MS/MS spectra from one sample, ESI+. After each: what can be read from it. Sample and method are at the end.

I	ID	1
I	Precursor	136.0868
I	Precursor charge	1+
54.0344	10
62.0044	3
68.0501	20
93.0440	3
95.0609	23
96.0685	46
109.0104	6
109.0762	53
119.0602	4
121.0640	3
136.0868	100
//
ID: Ion formula C7H10N3+; adduct and structure open. Retention 7.4 min.
Peak formulas, by exact mass: m/z 54.0344 C3H4N+; m/z 68.0501 C4H6N+; m/z 93.0440 C5H5N2+; m/z 95.0609 C5H7N2+; m/z 109.0762 C6H9N2+; m/z 119.0602 C7H7N2+; m/z 136.0868 C7H10N3+ (precursor)

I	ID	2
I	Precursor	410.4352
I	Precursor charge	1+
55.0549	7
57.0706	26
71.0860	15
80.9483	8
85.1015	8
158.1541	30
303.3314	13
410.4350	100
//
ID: Likely formula C27H55NO ([M+H]+, ion C27H56NO+). Retention 7.4 min.
Peak formulas, by exact mass: m/z 55.0549 C4H7+; m/z 57.0706 C4H9+; m/z 71.0860 C5H11+; m/z 85.1015 C6H13+; m/z 158.1541 C9H20NO+; m/z 410.4350 C27H56NO+ (precursor)
Chance of each structure for C27H55NO [M+H]+: N-octadecylnonanamide, CCCCCCCCCCCCCCCCCCNC(=O)CCCCCCCC 0.13; other 0.87

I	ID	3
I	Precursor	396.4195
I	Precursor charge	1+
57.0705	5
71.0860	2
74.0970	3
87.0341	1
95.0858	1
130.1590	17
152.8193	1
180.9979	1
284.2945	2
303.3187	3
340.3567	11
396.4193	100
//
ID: Likely formula C26H53NO ([M+H]+, ion C26H54NO+). Likely class: Fatty Acyls. Retention 7.4 min.
Peak formulas, by exact mass: m/z 57.0705 C4H9+; m/z 71.0860 C5H11+; m/z 74.0970 C4H12N+; m/z 95.0858 C7H11+; m/z 130.1590 C8H20N+; m/z 284.2945 C18H38NO+; m/z 340.3567 C22H46NO+; m/z 396.4193 C26H54NO+ (precursor)
Chance of each structure for C26H53NO [M+H]+: N,N-dibutyloctadecanamide, CCCCCCCCCCCCCCCCCC(=O)N(CCCC)CCCC 0.35; N,N-bis(2-methylpropyl)octadecanamide, CCCCCCCCCCCCCCCCCC(=O)N(CC(C)C)CC(C)C 0.07; other 0.58

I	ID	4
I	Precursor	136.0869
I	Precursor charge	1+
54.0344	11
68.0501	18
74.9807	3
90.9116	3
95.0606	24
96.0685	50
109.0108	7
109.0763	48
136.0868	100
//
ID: Ion formula C7H10N3+; adduct and structure open. Retention 7.8 min.
Peak formulas, by exact mass: m/z 54.0344 C3H4N+; m/z 68.0501 C4H6N+; m/z 95.0606 C5H7N2+; m/z 109.0763 C6H9N2+; m/z 136.0868 C7H10N3+ (precursor)

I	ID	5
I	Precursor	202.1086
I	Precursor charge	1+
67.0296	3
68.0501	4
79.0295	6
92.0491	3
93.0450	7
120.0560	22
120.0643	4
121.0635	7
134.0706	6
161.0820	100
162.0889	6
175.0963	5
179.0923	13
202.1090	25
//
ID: Ion formula C10H12N5+; adduct and structure open. Retention 7.8 min.
Peak formulas, by exact mass: m/z 79.0295 C4H3N2+; m/z 93.0450 C5H5N2+; m/z 120.0560 C6H6N3+; m/z 134.0706 C7H8N3+; m/z 161.0820 C8H9N4+; m/z 202.1090 C10H12N5+ (precursor)

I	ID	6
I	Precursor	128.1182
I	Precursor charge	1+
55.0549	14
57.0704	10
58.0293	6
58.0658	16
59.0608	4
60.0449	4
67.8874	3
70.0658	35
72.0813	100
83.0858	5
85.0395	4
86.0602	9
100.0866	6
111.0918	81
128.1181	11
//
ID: Likely formula C6H13N3 ([M+H]+, ion C6H14N3+). Retention 7.9 min.
Peak formulas, by exact mass: m/z 55.0549 C4H7+; m/z 57.0704 C4H9+; m/z 58.0658 C3H8N+; m/z 70.0658 C4H8N+; m/z 72.0813 C4H10N+; m/z 100.0866 C4H10N3+; m/z 111.0918 C6H11N2+; m/z 128.1181 C6H14N3+ (precursor)

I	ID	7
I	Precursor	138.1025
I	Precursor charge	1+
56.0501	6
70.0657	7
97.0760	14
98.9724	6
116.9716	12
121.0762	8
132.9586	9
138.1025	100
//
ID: Ion formula C7H12N3+; adduct and structure open. Retention 8.0 min.
Peak formulas, by exact mass: m/z 56.0501 C3H6N+; m/z 70.0657 C4H8N+; m/z 97.0760 C5H9N2+; m/z 121.0762 C7H9N2+; m/z 138.1025 C7H12N3+ (precursor)

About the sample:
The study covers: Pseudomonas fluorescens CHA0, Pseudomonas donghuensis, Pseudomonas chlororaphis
Mass spectrometer: Q Exactive HF
Study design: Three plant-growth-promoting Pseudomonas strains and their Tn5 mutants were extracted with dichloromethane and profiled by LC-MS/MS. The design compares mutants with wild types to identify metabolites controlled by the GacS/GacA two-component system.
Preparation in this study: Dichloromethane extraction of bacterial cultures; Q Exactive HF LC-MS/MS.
Sample: extract: dichloromethane
Title: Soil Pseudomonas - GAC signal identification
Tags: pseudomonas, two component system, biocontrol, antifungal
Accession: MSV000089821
